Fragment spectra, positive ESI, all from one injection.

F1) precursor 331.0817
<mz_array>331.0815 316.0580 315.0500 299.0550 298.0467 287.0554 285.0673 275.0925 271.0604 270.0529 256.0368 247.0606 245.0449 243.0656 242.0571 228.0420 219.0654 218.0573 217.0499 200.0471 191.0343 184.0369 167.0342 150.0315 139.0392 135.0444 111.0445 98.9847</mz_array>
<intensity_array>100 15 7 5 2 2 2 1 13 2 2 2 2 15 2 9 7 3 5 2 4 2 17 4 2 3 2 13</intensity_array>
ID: The ion is C17H15O7+. Collision energy 27.5.

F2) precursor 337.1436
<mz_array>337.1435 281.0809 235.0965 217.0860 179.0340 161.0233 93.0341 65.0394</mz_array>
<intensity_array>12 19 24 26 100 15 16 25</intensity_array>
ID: The ion is C21H21O4+. Collision energy 27.5.

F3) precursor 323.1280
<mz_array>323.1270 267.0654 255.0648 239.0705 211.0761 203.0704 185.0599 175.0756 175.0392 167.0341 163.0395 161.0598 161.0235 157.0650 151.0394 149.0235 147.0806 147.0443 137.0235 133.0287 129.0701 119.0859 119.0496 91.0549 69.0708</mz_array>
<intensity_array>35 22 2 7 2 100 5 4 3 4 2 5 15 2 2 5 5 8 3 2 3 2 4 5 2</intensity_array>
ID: [M+H]+, C20H18O4, CC1(C)C=Cc2c(ccc(C(=O)C=Cc3ccc(O)cc3)c2O)O1, Isobavachromene [level 2]. Compound class: Phenylpropanoids and polyketides / Linear 1,3-diarylpropanoids. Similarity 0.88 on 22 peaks. Collision energy 27.5.

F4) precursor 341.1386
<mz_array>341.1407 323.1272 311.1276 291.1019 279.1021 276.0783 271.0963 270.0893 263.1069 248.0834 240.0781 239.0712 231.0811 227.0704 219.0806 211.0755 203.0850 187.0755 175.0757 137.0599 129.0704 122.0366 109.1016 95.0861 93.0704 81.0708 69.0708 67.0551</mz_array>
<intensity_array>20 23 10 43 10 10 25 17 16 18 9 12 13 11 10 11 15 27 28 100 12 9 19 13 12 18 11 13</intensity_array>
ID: The ion is C20H21O5+. Collision energy 27.5.

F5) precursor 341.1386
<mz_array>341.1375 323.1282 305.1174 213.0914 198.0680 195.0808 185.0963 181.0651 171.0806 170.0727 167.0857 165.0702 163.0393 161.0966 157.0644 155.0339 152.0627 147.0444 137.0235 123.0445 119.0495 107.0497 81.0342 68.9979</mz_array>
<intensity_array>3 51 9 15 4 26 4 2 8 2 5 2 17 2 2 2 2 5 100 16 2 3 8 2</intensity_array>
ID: C20H21O5+; most likely C20H20O5 as [M+H]+. No structure assigned. Collision energy 27.5.

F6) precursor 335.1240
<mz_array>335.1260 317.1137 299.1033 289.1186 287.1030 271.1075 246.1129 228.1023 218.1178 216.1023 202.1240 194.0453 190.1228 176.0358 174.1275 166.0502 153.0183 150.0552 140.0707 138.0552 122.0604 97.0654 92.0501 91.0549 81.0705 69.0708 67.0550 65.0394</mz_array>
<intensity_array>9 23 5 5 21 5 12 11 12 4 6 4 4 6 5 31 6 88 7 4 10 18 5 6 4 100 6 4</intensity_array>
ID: The ion is C16H19N2O6+. Collision energy 27.5.

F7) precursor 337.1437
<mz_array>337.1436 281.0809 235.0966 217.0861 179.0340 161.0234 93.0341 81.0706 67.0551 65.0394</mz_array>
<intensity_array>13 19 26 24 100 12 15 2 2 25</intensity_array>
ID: The ion is C21H21O4+. Collision energy 27.5.

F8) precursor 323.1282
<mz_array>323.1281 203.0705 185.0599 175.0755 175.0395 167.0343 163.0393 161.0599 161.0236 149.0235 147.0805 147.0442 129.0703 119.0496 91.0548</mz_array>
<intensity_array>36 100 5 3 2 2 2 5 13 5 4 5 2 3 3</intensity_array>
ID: Neutral formula C20H18O4 ([M+H]+); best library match Isobavachromene, SMILES c1cc(C(=O)C=Cc2ccc(O)cc2)c(O)c2c1OC(C)(C)C=C2. Compound class: Phenylpropanoids and polyketides > Linear 1,3-diarylpropanoids. Collision energy 27.5.

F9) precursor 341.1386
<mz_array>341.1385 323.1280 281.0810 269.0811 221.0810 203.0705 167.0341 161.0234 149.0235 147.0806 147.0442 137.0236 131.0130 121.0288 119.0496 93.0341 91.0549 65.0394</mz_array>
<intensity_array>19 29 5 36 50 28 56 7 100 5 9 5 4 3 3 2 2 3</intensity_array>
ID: The ion is C20H21O5+. Collision energy 27.5.

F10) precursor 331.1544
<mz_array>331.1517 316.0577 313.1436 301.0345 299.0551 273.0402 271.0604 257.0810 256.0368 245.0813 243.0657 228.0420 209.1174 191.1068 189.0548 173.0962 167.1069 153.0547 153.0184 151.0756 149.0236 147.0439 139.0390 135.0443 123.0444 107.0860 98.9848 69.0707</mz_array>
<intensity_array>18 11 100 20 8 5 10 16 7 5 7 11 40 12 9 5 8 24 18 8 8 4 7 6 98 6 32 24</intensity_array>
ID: The ion is C19H23O5+. Collision energy 27.5.

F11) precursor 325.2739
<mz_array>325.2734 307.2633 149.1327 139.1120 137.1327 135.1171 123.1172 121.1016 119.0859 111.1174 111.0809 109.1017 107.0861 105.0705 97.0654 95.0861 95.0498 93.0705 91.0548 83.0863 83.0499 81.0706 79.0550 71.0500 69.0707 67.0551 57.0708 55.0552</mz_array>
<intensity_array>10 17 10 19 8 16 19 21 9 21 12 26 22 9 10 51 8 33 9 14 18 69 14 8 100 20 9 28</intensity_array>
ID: The ion is C20H37O3+. Collision energy 27.5.

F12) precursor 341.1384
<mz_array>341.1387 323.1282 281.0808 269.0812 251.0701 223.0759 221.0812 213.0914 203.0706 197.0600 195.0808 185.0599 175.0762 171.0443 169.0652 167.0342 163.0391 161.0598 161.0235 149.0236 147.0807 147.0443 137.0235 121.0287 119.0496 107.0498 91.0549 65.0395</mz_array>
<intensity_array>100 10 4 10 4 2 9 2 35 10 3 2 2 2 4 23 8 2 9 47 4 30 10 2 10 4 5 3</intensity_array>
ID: C20H21O5+; most likely C20H20O5 as [M+H]+. No structure assigned. Collision energy 27.5.

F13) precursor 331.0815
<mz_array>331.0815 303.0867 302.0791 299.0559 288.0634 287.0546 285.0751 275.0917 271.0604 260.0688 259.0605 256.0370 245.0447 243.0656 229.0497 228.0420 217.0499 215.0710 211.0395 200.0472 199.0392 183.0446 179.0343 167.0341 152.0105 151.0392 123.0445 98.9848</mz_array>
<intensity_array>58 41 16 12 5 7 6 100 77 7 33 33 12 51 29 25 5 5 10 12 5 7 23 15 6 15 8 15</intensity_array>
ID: The ion is C17H15O7+. Collision energy 27.5.

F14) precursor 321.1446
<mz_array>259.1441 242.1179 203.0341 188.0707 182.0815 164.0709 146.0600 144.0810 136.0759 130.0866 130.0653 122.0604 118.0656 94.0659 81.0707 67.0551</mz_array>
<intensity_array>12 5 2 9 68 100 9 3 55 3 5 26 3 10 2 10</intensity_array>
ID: The ion is C16H21N2O5+. Collision energy 27.5.

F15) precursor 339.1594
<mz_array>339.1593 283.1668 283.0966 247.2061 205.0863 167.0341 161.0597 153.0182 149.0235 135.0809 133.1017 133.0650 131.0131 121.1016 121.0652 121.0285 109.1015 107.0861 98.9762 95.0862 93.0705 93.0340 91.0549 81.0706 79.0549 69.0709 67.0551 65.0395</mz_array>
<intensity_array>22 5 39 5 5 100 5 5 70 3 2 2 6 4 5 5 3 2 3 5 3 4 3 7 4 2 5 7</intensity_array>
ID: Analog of Glabrol (CC(C)=CCc1cc(C2CC(=O)c3ccc(O)c(CC=C(C)C)c3O2)ccc1O); mass difference -54.0470, -C4H6. Formula C21H22O4, [M+H]+. Treat the relationship as a lead only. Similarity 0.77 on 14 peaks. Collision energy 27.5.

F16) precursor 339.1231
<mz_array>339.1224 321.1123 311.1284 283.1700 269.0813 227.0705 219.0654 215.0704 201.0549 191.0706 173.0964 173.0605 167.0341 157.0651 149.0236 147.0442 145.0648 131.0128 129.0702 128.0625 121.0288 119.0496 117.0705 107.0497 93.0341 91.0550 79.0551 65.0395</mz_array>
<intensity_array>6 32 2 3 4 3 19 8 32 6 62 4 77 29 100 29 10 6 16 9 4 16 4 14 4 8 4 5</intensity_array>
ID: The ion is C20H19O5+. Collision energy 27.5.

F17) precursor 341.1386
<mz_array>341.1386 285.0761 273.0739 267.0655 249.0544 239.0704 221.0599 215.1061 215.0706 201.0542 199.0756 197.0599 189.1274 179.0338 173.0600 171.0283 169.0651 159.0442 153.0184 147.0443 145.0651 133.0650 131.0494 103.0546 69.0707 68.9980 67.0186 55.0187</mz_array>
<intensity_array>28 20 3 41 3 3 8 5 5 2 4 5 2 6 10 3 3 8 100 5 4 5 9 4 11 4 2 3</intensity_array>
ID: Level 3: C20H20O5 | [M+H]+ | 5,7-dihydroxy-2-[4-hydroxy-3-(3-methylbut-2-enyl)phenyl]-2,3-dihydrochromen-4-one or isomer | CC(C)=CCc1cc(C2CC(=O)c3c(O)cc(O)cc3O2)ccc1O. (Phenylpropanoids and polyketides > Flavonoids). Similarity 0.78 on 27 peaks. Collision energy 27.5.

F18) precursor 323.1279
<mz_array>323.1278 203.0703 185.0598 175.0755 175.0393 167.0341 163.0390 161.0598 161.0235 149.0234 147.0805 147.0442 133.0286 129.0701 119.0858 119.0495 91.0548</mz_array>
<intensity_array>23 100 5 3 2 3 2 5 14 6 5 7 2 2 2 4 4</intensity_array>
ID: [M+H]+, C20H18O4, c12c(ccc(C(=O)C=Cc3ccc(O)cc3)c1O)OC(C)(C)C=C2, Isobavachromene [level 2]. (Phenylpropanoids and polyketides > Linear 1,3-diarylpropanoids). Collision energy 27.5.

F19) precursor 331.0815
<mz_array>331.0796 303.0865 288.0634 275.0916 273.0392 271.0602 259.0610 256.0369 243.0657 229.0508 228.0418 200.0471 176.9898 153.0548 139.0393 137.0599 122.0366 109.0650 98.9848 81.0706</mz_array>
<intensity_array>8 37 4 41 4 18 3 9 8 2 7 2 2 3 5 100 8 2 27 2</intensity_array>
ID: The ion is C17H15O7+. Collision energy 27.5.

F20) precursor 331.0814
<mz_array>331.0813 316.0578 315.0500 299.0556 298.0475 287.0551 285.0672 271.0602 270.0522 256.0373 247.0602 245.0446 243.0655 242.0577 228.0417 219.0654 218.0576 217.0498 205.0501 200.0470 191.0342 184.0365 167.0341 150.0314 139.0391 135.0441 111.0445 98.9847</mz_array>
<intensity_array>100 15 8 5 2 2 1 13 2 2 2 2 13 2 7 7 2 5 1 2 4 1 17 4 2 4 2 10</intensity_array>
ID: The ion is C17H15O7+. Collision energy 27.5.

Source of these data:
Source given for the study: Rhynchosia volubilis
Mass spectrometer: Q Exactive
Study: Reference metabolome of Rhynchosia volubilis, several tissues, redundant spectra removed
